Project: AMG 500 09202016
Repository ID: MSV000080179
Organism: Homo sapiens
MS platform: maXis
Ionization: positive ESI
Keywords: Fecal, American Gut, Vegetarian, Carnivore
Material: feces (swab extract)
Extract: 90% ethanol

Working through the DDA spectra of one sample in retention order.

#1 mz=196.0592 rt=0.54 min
> 108.043/7.95 <C6H6NO+ (C3H4O3 lost)>
> 136.038/46.78 <C7H6NO2+ (C2H4O2 lost)>
> 152.069/3.67 <C8H10NO2+ (CO2 lost)>
> 178.049/75.44 <C9H8NO3+ (H2O lost)>
> 179.052/4.63
> 196.059/100.00 <precursor>
Ion formula C9H10NO4+; adduct and structure open.

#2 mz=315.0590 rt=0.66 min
> 90.090/7.84
> 118.085/4.32
> 140.049/4.17 <C10H6N+>
> 161.130/5.17
> 167.059/7.55 <C11H7N2+>
> 179.059/11.26 <C12H7N2+>
> 179.143/4.82
> 195.053/8.29 <C12H7N2O+>
> 196.038/4.81
> 196.059/4.05
> 207.053/6.88 <C13H7N2O+>
> 223.049/6.52 <C13H7N2O2+ (C2H4O4 lost)>
> 235.050/13.61
> 251.044/9.55
> 279.038/33.62
> 280.042/6.68
> 297.048/100.00 <C15H9N2O5+ (H2O lost)>
> 298.052/9.61
> 315.060/62.45 <precursor>
Ion C15H11N2O6+, likely [M+H]+ of C15H10N2O6; structure open.

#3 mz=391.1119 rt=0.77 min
> 136.038/18.13 <C7H6NO2+>
> 178.049/28.86 <C9H8NO3+>
> 196.059/100.00 <C9H10NO4+>
> 197.062/9.29
Ion formula C18H19N2O8+; adduct and structure open. Class: Benzene and substituted derivatives.

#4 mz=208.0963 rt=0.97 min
> 105.046/11.05
> 105.066/8.69
> 107.052/8.95
> 116.028/13.16
> 117.031/10.27
> 120.079/100.00 <C8H10N+ (C3H4O3 lost)>
> 121.026/8.16
> 121.087/12.63
> 125.983/8.69
> 136.036/15.78
> 152.069/10.27 <C8H10NO2+ (C3H4O lost)>
> 157.076/7.10
> 162.003/22.63
> 162.091/50.54 <C10H12NO+ (CH2O2 lost)>
> 164.052/8.42
> 166.091/12.63
> 167.089/7.37
> 172.078/7.89
> 186.049/16.05
> 192.063/16.58 <C10H10NO3+ (CH4 lost)>
> 195.052/8.69
> 208.096/16.58 <precursor>
Ion C11H14NO3+, likely [M+H]+ of C11H13NO3; structure open.
Candidates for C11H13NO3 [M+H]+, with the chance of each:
- 0.26 N-acetylphenylalanine, CC(=O)NC(Cc1ccccc1)C(=O)O
- 0.74 something else

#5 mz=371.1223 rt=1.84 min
> 140.050/7.10 <C10H6N+>
> 179.067/4.58
> 181.074/4.17 <C12H9N2+>
> 192.067/15.17 <C13H8N2+•>
> 193.072/4.03
> 208.061/9.08
> 209.069/6.19 <C13H9N2O+>
> 220.063/4.26
> 237.063/6.14 <C14H9N2O2+>
> 238.066/4.54
> 265.061/14.58
> 266.060/4.26
> 276.087/6.41
> 277.092/4.13
> 291.111/17.27 <C18H15N2O2+ (CH4O4 lost)>
> 307.107/9.17 <C18H15N2O3+ (CH2O2 + H2O lost)>
> 335.102/86.28 <C19H15N2O4+ (2 H2O lost)>
> 336.105/17.46
> 353.111/100.00 <C19H17N2O5+ (H2O lost)>
> 354.114/28.52
> 371.123/92.82 <precursor>
Ion formula C19H19N2O6+; adduct and structure open.

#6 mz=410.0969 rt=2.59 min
> 80.051/4.98
> 87.043/6.00 <C4H7O2+>
> 89.059/12.35
> 133.085/6.48
> 136.073/5.22
> 235.072/8.75
> 249.089/6.29
> 262.098/7.73
> 263.062/4.80 <C10H9N5O4+•>
> 264.081/5.69
> 273.070/6.54 <C11H9N6O3+>
> 274.095/5.33
> 292.068/8.75
> 320.065/13.90
> 329.054/6.84
> 338.072/5.94 <C15H10N6O4+•>
> 346.084/4.86 <C17H9FN7O+ (CH2O2 + H2O lost)>
> 374.074/27.64 <C18H9FN7O2+ (2 H2O lost)>
> 375.078/6.12
> 392.088/32.37 <C18H11FN7O3+ (H2O lost)>
> 393.093/8.22
> 410.099/100.00 <precursor>
The ion is best explained as C18H13FN7O4+.

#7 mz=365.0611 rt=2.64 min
> 96.044/4.57 <C5H6NO+>
> 140.015/100.00 <C6H6NOS+>
> 141.022/36.47
> 165.023/9.47
> 182.027/19.32 <C8H8NO2S+>
> 183.036/6.54
> 184.041/4.26 <C8H10NO2S+>
> 323.049/28.66 <C14H15N2O3S2+ (C2H2O lost)>
> 324.049/5.08
> 347.050/13.84 <C16H15N2O3S2+ (H2O lost)>
> 348.065/4.06
> 365.063/12.30 <precursor>
Ion C16H17N2O4S2+, likely [M+H]+ of C16H16N2O4S2; structure open. Class: Benzene and substituted derivatives.
Candidates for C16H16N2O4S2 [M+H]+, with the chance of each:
- 0.30 CC(=O)Nc1ccc(O)c(SSc2cc(NC(C)=O)ccc2O)c1
- 0.07 CC(=O)Nc1ccc(SSc2ccc(NC(C)=O)c(O)c2)cc1O (in silico)
- 0.63 something else

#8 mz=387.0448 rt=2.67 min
> 107.084/8.94 <C8H11+>
> 120.084/10.43
> 133.074/9.31 <C8H9N2+>
> 138.090/9.12 <C8H12NO+>
> 140.015/18.81 <C6H6NOS+>
> 147.036/11.18 <C2H8N2NaO4+>
> 166.051/8.56
> 195.107/9.12
> 197.041/8.56
> 203.078/9.87 <C9H12N2NaO2+>
> 204.012/16.76
> 205.015/21.79
> 223.027/9.31
> 241.114/12.85
> 251.073/8.56 <C13H15O3S+>
> 298.082/8.94
> 323.196/10.06
> 370.254/8.94
> 371.254/10.24
> 385.224/12.66
> 385.264/9.69
> 387.044/100.00 <precursor>
Ion formula C16H16N2NaO4S2+; adduct and structure open. This ion alone may not settle the call.

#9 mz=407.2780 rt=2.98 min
> 145.100/12.10 <C11H13+>
> 155.083/14.81 <C12H11+>
> 157.100/13.01 <C12H13+>
> 159.116/17.93 <C12H15+>
> 197.130/12.61
> 199.147/12.94 <C15H19+>
> 209.133/13.89
> 213.163/12.50 <C16H21+>
> 227.143/13.70
> 335.235/14.50 <C24H31O+ (H8O4 lost)>
> 351.230/29.10
> 352.230/14.33
> 353.247/66.50 <C24H33O2+ (3 H2O lost)>
> 354.248/14.27
> 369.241/53.12
> 370.244/16.60
> 371.256/100.00 <C24H35O3+ (2 H2O lost)>
> 372.263/28.71 <C24H36O3+•>
> 387.252/22.77
> 389.267/43.33 <C24H37O4+ (H2O lost)>
> 390.276/14.16 <C24H38O4+•>
> 405.265/35.74
Ion formula C24H39O5+; adduct and structure open. Class: Steroids and steroid derivatives.

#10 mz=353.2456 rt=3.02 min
> 143.084/34.84 <C11H11+>
> 145.100/21.62 <C11H13+>
> 155.084/19.38 <C12H11+>
> 157.100/20.41 <C12H13+>
> 169.101/26.20 <C13H13+>
> 170.106/15.25
> 171.115/14.82 <C13H15+>
> 181.100/16.03 <C14H13+>
> 183.116/18.14 <C14H15+>
> 185.130/17.70 <C14H17+>
> 195.116/11.60 <C15H15+>
> 196.122/16.52 <C15H16+•>
> 209.131/15.37 <C16H17+>
> 227.140/13.51 <C16H19O+>
> 235.147/16.16 <C18H19+>
> 245.150/38.35 <C16H21O2+>
> 253.156/16.50 <C18H21O+>
> 271.168/38.38 <C18H23O2+ (C6H10 lost)>
> 297.184/18.25 <C20H25O2+ (C4H8 lost)>
> 317.224/14.66 <C24H29+ (2 H2O lost)>
> 335.237/32.42 <C24H31O+ (H2O lost)>
> 353.246/100.00 <precursor>
Ion formula C24H33O2+; adduct and structure open. Class: Steroids and steroid derivatives.

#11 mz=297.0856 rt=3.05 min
> 131.061/8.18
> 158.046/7.66 <C9H6N2O+•>
> 159.053/9.32
> 168.080/4.12 <C12H10N+>
> 169.074/4.47 <C11H9N2+>
> 176.058/4.06
> 178.064/3.34 <C13H8N+>
> 195.090/9.76 <C13H11N2+>
> 197.070/6.26 <C12H9N2O+>
> 205.074/10.49 <C14H9N2+ (C2H4O4 lost)>
> 206.083/7.14 <C14H10N2+•>
> 207.091/3.52 <C14H11N2+ (C2H2O4 lost)>
> 222.076/5.73
> 223.085/14.93 <C14H11N2O+ (C2H2O3 lost)>
> 225.063/11.02 <C13H9N2O2+ (C3H4O2 lost)>
> 234.079/3.68
> 235.084/4.11 <C15H11N2O+ (CH2O3 lost)>
> 251.079/13.60 <C15H11N2O2+ (CH2O2 lost)>
> 261.064/4.11 <C16H9N2O2+ (2 H2O lost)>
> 279.075/42.11 <C16H11N2O3+ (H2O lost)>
> 280.080/11.18
> 297.085/100.00 <precursor>
Ion C16H13N2O4+, likely [M+H]+ of C16H12N2O4; structure open.

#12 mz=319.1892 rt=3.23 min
> 137.089/8.14
> 149.095/8.23 <C10H13O+>
> 160.084/9.31
> 162.093/8.14
> 165.089/100.00 <C10H13O2+>
> 166.093/16.09
> 175.076/9.67
> 177.089/12.84 <C11H13O2+>
> 188.080/8.14
> 189.090/19.26 <C12H13O2+>
> 191.109/9.67
> 203.104/38.33 <C13H15O2+>
> 252.157/8.23
> 268.143/8.23
> 273.185/16.19 <C18H25O2+ (CH2O2 lost)>
> 283.165/21.34 <C19H23O2+ (2 H2O lost)>
> 292.229/8.77
> 298.116/8.86
> 301.177/53.81 <C19H25O3+ (H2O lost)>
> 302.183/18.18
> 308.136/12.12
> 319.190/26.49 <precursor>
Ion C19H27O4+, likely [M+H]+ of C19H26O4; structure open.

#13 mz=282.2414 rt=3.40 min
> 81.068/11.51 <C6H9+>
> 83.086/13.37 <C6H11+>
> 87.044/5.31 <C4H7O2+>
> 95.085/16.91 <C7H11+>
> 97.103/4.83
> 109.101/34.94 <C8H13+>
> 111.114/3.78
> 113.012/3.70
> 123.113/4.19
> 136.932/3.86
> 155.106/4.19 <C9H15O2+>
> 162.023/4.67
> 162.108/4.43
> 165.164/88.87 <C12H21+>
> 166.166/14.09
> 230.128/5.15
> 237.187/5.88
> 251.992/3.86
> 282.241/100.00 <precursor>
Ion formula C17H32NO2+; adduct and structure open. Class: Carboxylic acids and derivatives.

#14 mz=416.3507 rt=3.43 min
> 119.083/1.27
> 121.099/1.13
> 124.111/1.61 <C8H14N+>
> 126.127/2.37 <C8H16N+>
> 131.086/1.78
> 133.100/1.62 <C10H13+>
> 145.100/1.57 <C11H13+>
> 147.116/2.28 <C11H15+>
> 159.115/3.28 <C12H15+>
> 161.131/20.24 <C12H17+>
> 162.136/1.66
> 174.135/1.25
> 199.144/1.24
> 213.162/1.31 <C16H21+>
> 255.211/6.47
> 256.211/1.75
> 273.220/8.39 <C19H29O+>
> 381.314/1.25
> 398.340/8.53 <C27H44NO+ (H2O lost)>
> 399.330/2.33
> 414.325/1.53
> 416.351/100.00 <precursor>
C27H45NO2, [M+H]+: Tomatidine or an isomer (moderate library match). CC1CCC2(NC1)OC1CC3C4CCC5CC(O)CCC5(C)C4CCC3(C)C1C2C. Class: Steroids and steroid derivatives.

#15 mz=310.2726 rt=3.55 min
> 81.067/1.15
> 83.085/5.44 <C6H11+ (piece *C1CCCCC1)>
> 95.084/3.73 <C7H11+>
> 97.102/0.79
> 100.110/5.56 <C6H14N+ (piece *CCN(CC)CC)>
> 109.100/6.95 <C8H13+>
> 118.121/2.97 <C6H16NO+ (piece *OCCN(CC)CC)>
> 123.116/1.59 <C9H15+>
> 140.057/0.64
> 153.091/0.84 <C9H13O2+>
> 155.106/8.77 <C9H15O2+>
> 165.163/15.37 <C12H21+ (piece *C1(C2CCCCC2)CCCCC1)>
> 166.165/2.11
> 237.186/8.89
> 238.191/1.32
> 241.050/0.65
> 273.079/0.64
> 308.350/1.07
> 310.272/100.00 <precursor>
[M+H]+ of dicyclomine (C19H35NO2); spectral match. CCN(CC)CCOC(=O)C1(C2CCCCC2)CCCCC1

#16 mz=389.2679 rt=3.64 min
> 93.069/12.20
> 95.084/10.63
> 119.086/12.46
> 131.084/13.13 <C10H11+>
> 133.101/17.81 <C10H13+>
> 145.100/10.08 <C11H13+>
> 147.116/12.59 <C11H15+>
> 151.110/9.44
> 157.100/17.35 <C12H13+>
> 159.116/15.82 <C12H15+>
> 171.115/11.31 <C13H15+>
> 183.114/11.52
> 199.144/14.42
> 211.146/12.16 <C16H19+>
> 313.213/9.99 <C21H29O2+ (C3H8O2 lost)>
> 335.236/70.70 <C24H31O+ (3 H2O lost)>
> 336.239/13.10
> 353.246/100.00 <C24H33O2+ (2 H2O lost)>
> 354.251/40.31
> 371.257/68.65 <C24H35O3+ (H2O lost)>
> 372.261/15.94
> 389.269/57.08 <precursor>
C24H36O4, [M+H]+: CC(CCC(=O)O)C1CCC2C3C(=O)CC4CC(=O)CCC4(C)C3CCC12C or an isomer (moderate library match).

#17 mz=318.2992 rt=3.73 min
> 80.049/2.92 <C5H6N+>
> 81.070/2.08 <C6H9+>
> 88.074/8.62 <C4H10NO+>
> 102.086/3.62
> 105.072/1.98
> 111.993/2.33
> 118.060/1.73
> 118.084/1.83 <C5H12NO2+>
> 123.076/1.88
> 145.100/1.83
> 165.075/1.98
> 179.177/2.53
> 212.236/5.50 <C14H30N+>
> 227.092/1.78
> 245.155/2.92
> 252.028/2.08
> 256.214/1.93
> 256.261/23.93 <C16H34NO+ (C2H6O2 lost)>
> 257.266/5.40
> 277.207/2.38
> 300.291/1.83
> 318.298/100.00 <precursor>
Ion formula C18H40NO3+; adduct and structure open. Class: Organonitrogen compounds.

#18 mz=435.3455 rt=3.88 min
> 79.055/17.76 <C6H7+>
> 81.068/34.06 <C6H9+>
> 93.068/29.08 <C7H9+>
> 95.085/21.29 <C7H11+>
> 107.084/31.15 <C8H11+>
> 109.100/19.21 <C8H13+>
> 121.099/27.20
> 135.117/22.63
> 149.132/12.36 <C11H17+>
> 159.117/23.68
> 177.162/100.00 <C13H21+>
> 213.164/16.52 <C16H21+>
> 237.187/19.84
> 253.191/12.36
> 297.204/47.36 <C17H29O4+>
> 357.232/12.05
> 358.235/11.74
> 379.210/12.05
> 381.314/21.70 <C27H41O+ (3 H2O lost)>
> 399.323/94.19 <C27H43O2+ (2 H2O lost)>
> 400.324/27.83
> 417.332/33.96 <C27H45O3+ (H2O lost)>
Ion formula C27H47O4+; adduct and structure open.

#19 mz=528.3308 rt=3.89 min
> 81.068/5.10 <C6H9+>
> 119.085/6.51 <C9H11+>
> 121.100/6.79 <C9H13+>
> 133.101/5.59 <C10H13+>
> 135.115/9.87 <C10H15+>
> 136.039/10.04 <C7H6NO2+>
> 145.099/5.46
> 147.114/6.90
> 161.131/6.23 <C12H17+>
> 175.147/7.31 <C13H19+>
> 201.162/7.98 <C15H21+>
> 215.178/5.18 <C16H23+>
> 218.081/7.05 <C12H12NO3+>
> 236.090/12.15 <C12H14NO4+>
> 321.257/5.14 <C24H33+>
> 330.171/5.36
> 339.267/12.67 <C24H35O+>
> 492.310/100.00 <C31H42NO4+ (2 H2O lost)>
> 493.314/28.05
> 510.323/5.11
> 525.267/23.57
> 526.268/11.49
Ion C31H46NO6+, likely [M+H]+ of C31H45NO6; structure open. Class: Steroids and steroid derivatives.
Candidates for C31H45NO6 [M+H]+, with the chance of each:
- 0.12 CC(CCC(=O)Nc1ccc(O)c(C(=O)O)c1)C1CCC2C3C(O)CC4CC(O)CCC4(C)C3CCC12C
- 0.06 CC(CCC(=O)Nc1ccc(O)c(C(=O)O)c1)C1CCC2C3CCC4CC(O)CCC4(C)C3CC(O)C12C (in silico)
- 0.04 CC(CCC(=O)c1ccc(O)c(C(=O)O)c1N)C1CCC2C3C(O)CC4CC(O)CCC4(C)C3CCC12C
- 0.78 something else

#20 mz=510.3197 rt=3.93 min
> 89.059/11.18
> 93.069/6.72 <C7H9+>
> 109.099/7.76
> 121.100/7.57 <C9H13+>
> 133.087/10.30
> 136.038/6.63 <C7H6NO2+>
> 147.117/12.31 <C11H15+>
> 149.131/10.61 <C11H17+>
> 152.034/9.61 <C7H6NO3+>
> 161.132/9.48 <C12H17+>
> 175.147/8.67 <C13H19+>
> 177.126/12.22 <C12H17O+>
> 201.163/17.75 <C15H21+>
> 215.179/15.58 <C16H23+>
> 218.078/11.18 <C12H12NO3+>
> 236.092/9.86 <C12H14NO4+>
> 290.138/6.60 <C16H20NO4+>
> 339.268/23.30 <C24H35O+>
> 492.309/100.00 <C31H42NO4+ (H2O lost)>
> 493.312/23.78
> 494.319/6.69
> 508.372/9.20
Ion formula C31H44NO5+; adduct and structure open. Class: Steroids and steroid derivatives.
